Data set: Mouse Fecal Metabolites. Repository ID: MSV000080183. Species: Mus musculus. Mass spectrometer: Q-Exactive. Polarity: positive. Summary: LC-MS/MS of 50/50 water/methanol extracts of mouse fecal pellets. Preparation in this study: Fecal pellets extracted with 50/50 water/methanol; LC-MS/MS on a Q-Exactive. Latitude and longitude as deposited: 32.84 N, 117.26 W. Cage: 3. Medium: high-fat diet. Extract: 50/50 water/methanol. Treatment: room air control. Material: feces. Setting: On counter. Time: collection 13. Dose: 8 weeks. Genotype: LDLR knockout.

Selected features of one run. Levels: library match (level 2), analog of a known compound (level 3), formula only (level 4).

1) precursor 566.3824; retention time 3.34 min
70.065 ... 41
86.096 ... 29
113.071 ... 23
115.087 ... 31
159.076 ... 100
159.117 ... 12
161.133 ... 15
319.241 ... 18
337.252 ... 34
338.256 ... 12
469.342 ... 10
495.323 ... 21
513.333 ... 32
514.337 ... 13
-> Likely formula C30H51N3O7 ([M+H]+, ion C30H52N3O7+). Class: Steroids and steroid derivatives. Estimated probability 0.80.
Peaks: 70.065: C4H8N+; 86.096: C5H12N+; 113.071: C5H9N2O+; 115.087: C5H11N2O+; 159.076: C6H11N2O3+; 159.117: C12H15+; 161.133: C12H17+; 469.342: C29H45N2O3+ (CH7NO4 lost); 495.323: C30H43N2O4+ (H9NO3 lost); 513.333: C30H45N2O5+ (2 H2O + NH3 lost)
Ranked candidates for C30H51N3O7 [M+H]+: Citrulline-gMCA, CC(CCC(=O)NC(CCCNC(N)=O)C(=O)O)C1CCC2C3C(O)C(O)C4CC(O)CCC4(C)C3CCC12C (in silico), p=0.15; not listed, p=0.85

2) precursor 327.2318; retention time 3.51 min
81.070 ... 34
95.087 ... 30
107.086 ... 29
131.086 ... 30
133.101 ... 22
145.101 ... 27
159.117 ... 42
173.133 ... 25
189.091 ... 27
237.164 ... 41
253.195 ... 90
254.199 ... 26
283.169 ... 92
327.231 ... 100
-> Best ion formula, uncertain: C22H31O2+. Estimated probability 0.70.
Peaks: 81.070: C6H9+; 95.087: C7H11+; 107.086: C8H11+; 131.086: C10H11+ (C12H20O2 lost); 133.101: C10H13+ (C12H18O2 lost); 145.101: C11H13+ (C11H18O2 lost); 159.117: C12H15+ (C10H16O2 lost); 173.133: C13H17+ (C9H14O2 lost); 189.091: C12H13O2+ (C10H18 lost); 237.164: C18H21+ (C4H10O2 lost); 253.195: C19H25+ (C3H6O2 lost); 283.169: C19H23O2+ (C3H8 lost); 327.231: precursor

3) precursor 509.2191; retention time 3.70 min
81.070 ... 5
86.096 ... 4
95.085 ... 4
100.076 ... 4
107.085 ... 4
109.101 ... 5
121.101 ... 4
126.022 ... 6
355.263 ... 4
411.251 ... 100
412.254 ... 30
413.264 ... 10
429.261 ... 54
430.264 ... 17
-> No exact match. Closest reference: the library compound, CC(CCC(=O)O)C1CCC2C3C(O)CC4CC(OS(=O)(=O)O)CCC4(C)C3CC(O)C12C ([M+Na]+ 511.2336), shifted by -2.0157 (-H2). Formula C24H38O8S, [M+Na]+. The scaffold is a hypothesis.
Peaks: 355.263: C22H36NaO2+ (C2H2O6S lost); 411.251: C24H36NaO4+ (H2O4S lost); 413.264: C24H38NaO4+ (O4S lost); 429.261: C24H38NaO5+ (SO3 lost)

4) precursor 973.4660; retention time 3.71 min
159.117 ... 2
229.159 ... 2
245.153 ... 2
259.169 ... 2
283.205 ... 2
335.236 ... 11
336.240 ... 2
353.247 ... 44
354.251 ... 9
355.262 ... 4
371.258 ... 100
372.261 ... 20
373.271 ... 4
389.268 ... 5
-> Ion formula C48H77O16S2+; adduct and structure open. Class: Steroids and steroid derivatives. This ion alone may not settle the call. Estimated probability 0.97.
Peaks: 335.236: C24H31O+; 353.247: C24H33O2+; 355.262: C24H35O2+; 371.258: C24H35O3+; 389.268: C24H37O4+

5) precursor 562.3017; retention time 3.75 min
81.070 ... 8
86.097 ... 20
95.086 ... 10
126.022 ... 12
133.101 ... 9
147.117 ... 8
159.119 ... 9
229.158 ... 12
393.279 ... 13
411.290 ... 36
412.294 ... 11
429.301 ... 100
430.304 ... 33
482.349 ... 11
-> Ion formula C27H48NO9S+; adduct and structure open. Class: Steroids and steroid derivatives. Estimated probability 0.92.
Peaks: 81.070: C6H9+; 95.086: C7H11+; 133.101: C10H13+; 147.117: C11H15+; 229.158: C16H21O+; 411.290: C24H43O3S+ (C3H5NO6 lost); 429.301: C24H45O4S+ (C3H3NO5 lost); 482.349: C27H48NO6+ (SO3 lost)

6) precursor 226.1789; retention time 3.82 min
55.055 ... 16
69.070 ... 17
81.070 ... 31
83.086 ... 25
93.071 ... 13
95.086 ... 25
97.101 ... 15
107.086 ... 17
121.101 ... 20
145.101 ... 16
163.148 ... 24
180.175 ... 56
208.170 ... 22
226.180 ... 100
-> Ion formula C13H24NO2+; adduct and structure open. Estimated probability 1.00.
Peaks: 55.055: C4H7+ (C9H17NO2 lost); 69.070: C5H9+ (C8H15NO2 lost); 81.070: C6H9+ (C7H15NO2 lost); 83.086: C6H11+ (C7H13NO2 lost); 93.071: C7H9+ (C6H15NO2 lost); 95.086: C7H11+ (C6H13NO2 lost); 97.101: C7H13+ (C6H11NO2 lost); 107.086: C8H11+ (C5H13NO2 lost); 121.101: C9H13+ (C4H11NO2 lost); 145.101: C11H13+ (C2H11NO2 lost); 163.148: C12H19+ (CH5NO2 lost); 180.175: C12H22N+ (CH2O2 lost); 208.170: C13H22NO+ (H2O lost); 226.180: precursor
Ranked candidates: 13-amino-13-oxotridecanoic acid, NC(=O)CCCCCCCCCCCC(=O)O as [M+H-H2O]+ (in silico), p=0.09; azacyclotetradecane-2,14-dione, O=C1CCCCCCCCCCCC(=O)N1 as [M+H]+, p=0.03; 12-(methylamino)-12-oxododecanoic acid, CNC(=O)CCCCCCCCCCC(=O)O as [M+H-H2O]+, p=0.03; not listed, p=0.85

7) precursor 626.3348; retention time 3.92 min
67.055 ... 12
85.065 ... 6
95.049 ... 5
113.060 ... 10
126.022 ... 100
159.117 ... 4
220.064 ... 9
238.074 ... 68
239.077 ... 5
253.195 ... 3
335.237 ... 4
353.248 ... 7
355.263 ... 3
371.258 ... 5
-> Unknown.

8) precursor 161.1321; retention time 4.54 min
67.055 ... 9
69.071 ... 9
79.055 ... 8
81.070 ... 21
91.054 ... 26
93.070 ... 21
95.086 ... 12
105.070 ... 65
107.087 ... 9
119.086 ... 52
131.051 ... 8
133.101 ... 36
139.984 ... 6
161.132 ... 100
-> Ion formula C12H17+; adduct and structure open. Estimated probability 0.99.
Peaks: 67.055: C5H7+ (C7H10 lost); 69.071: C5H9+ (C7H8 lost); 79.055: C6H7+ (C6H10 lost); 81.070: C6H9+ (C6H8 lost); 91.054: C7H7+ (C5H10 lost); 93.070: C7H9+ (C5H8 lost); 95.086: C7H11+ (C5H6 lost); 105.070: C8H9+ (C4H8 lost); 107.087: C8H11+ (C4H6 lost); 119.086: C9H11+ (C3H6 lost); 133.101: C10H13+ (C2H4 lost); 161.132: precursor

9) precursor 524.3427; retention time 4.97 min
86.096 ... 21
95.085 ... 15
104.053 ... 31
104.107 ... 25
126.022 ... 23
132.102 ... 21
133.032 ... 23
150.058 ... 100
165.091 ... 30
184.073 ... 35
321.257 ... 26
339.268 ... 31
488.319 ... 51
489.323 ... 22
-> [M+H]+, C29H49NO5S, CSCCC(NC(=O)CCC(C)C1CCC2C3C(O)CC4CC(O)CCC4(C)C3CCC12C)C(=O)O, Met-CDCA [level 2].
Peaks: 86.096: C5H12N+; 95.085: C7H11+; 104.053: C4H10NS+; 104.107: C5H14NO+; 126.022: C2H8NO3S+; 132.102: C6H14NO2+; 133.032: C5H9O2S+; 150.058: C5H12NO2S+; 165.091: C10H13O2+; 184.073: C9H12O4+•; 339.268: C24H35O+ (C5H15NO4S lost); 488.319: C29H46NO3S+ (2 H2O lost)

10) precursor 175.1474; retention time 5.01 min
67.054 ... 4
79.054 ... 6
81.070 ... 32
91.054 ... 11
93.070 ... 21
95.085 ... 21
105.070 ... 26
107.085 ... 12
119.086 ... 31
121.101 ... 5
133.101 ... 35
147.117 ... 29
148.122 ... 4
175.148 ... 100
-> Ion formula C13H19+; adduct and structure open. Estimated probability 1.00.
Peaks: 67.054: C5H7+ (C8H12 lost); 79.054: C6H7+ (C7H12 lost); 81.070: C6H9+ (C7H10 lost); 91.054: C7H7+ (C6H12 lost); 93.070: C7H9+ (C6H10 lost); 95.085: C7H11+ (C6H8 lost); 105.070: C8H9+ (C5H10 lost); 107.085: C8H11+ (C5H8 lost); 119.086: C9H11+ (C4H8 lost); 121.101: C9H13+ (C4H6 lost); 133.101: C10H13+ (C3H6 lost); 147.117: C11H15+ (C2H4 lost); 175.148: precursor

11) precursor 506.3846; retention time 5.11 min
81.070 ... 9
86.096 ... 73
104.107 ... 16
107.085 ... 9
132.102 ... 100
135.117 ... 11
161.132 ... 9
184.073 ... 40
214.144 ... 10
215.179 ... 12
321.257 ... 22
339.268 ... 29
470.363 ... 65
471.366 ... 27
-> C30H51NO5, seen as [M+H]+. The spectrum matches Ile-DCA, CCC(C)C(NC(=O)CCC(C)C1CCC2C3CCC4CC(O)CCC4(C)C3CC(O)C12C)C(=O)O (MSI level 2). Could also be Leucine conjugated chenodeoxycholic acid (CC(C)CC(NC(=O)CCC(C)C1CCC2C3C(O)CC4CC(O)CCC4(C)C3CCC12C)C(=O)O).
Peaks: 81.070: C6H9+; 86.096: C5H12N+; 107.085: C8H11+; 132.102: C6H14NO2+; 135.117: C10H15+; 161.132: C12H17+; 214.144: C11H20NO3+; 215.179: C16H23+; 470.363: C30H48NO3+ (2 H2O lost)

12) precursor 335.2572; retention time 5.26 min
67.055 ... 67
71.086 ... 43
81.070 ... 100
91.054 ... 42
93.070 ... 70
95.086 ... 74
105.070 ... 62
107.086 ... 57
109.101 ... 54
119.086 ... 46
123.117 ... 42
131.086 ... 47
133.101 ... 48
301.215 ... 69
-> Ion formula C21H35O3+; adduct and structure open. Estimated probability 0.97.
Peaks: 67.055: C5H7+; 71.086: C5H11+; 81.070: C6H9+; 91.054: C7H7+; 93.070: C7H9+; 95.086: C7H11+; 105.070: C8H9+; 107.086: C8H11+; 109.101: C8H13+; 119.086: C9H11+; 123.117: C9H15+; 131.086: C10H11+; 133.101: C10H13+; 301.215: C20H29O2+ (CH6O lost)

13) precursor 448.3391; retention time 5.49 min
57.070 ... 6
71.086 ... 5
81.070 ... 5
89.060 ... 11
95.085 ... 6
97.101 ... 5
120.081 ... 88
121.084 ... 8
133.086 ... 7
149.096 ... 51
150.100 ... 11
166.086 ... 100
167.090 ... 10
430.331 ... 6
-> Ion formula C27H46NO4+; adduct and structure open. Estimated probability 1.00.
Peaks: 57.070: C4H9+; 71.086: C5H11+; 81.070: C6H9+; 95.085: C7H11+; 97.101: C7H13+; 120.081: C8H10N+; 149.096: C10H13O+; 166.086: C9H12NO2+; 430.331: C27H44NO3+ (H2O lost)

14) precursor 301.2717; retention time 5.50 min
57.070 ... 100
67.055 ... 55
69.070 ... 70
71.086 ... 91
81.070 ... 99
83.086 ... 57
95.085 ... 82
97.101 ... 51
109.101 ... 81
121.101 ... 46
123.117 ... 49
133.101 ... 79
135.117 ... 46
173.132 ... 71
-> Level 3: related to FA 18:2;O, with +H4 (+4.0313 Da). Likely C18H36O3, observed as [M+H]+. The scaffold is a hypothesis.
Peaks: 57.070: C4H9+; 67.055: C5H7+; 69.070: C5H9+; 71.086: C5H11+; 81.070: C6H9+; 83.086: C6H11+; 95.085: C7H11+; 97.101: C7H13+; 109.101: C8H13+ (C10H24O3 lost); 121.101: C9H13+ (C9H24O3 lost); 123.117: C9H15+ (C9H22O3 lost); 133.101: C10H13+ (C8H24O3 lost); 135.117: C10H15+ (C8H22O3 lost)

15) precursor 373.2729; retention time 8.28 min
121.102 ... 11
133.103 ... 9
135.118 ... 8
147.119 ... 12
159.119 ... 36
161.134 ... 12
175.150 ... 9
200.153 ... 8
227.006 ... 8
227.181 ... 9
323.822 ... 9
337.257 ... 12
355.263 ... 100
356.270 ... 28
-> Ion formula C24H37O3+; adduct and structure open. Class: Steroids and steroid derivatives. Estimated probability 0.99.
Peaks: 121.102: C9H13+; 135.118: C10H15+; 355.263: C24H35O2+ (H2O lost); 356.270: C24H36O2+•
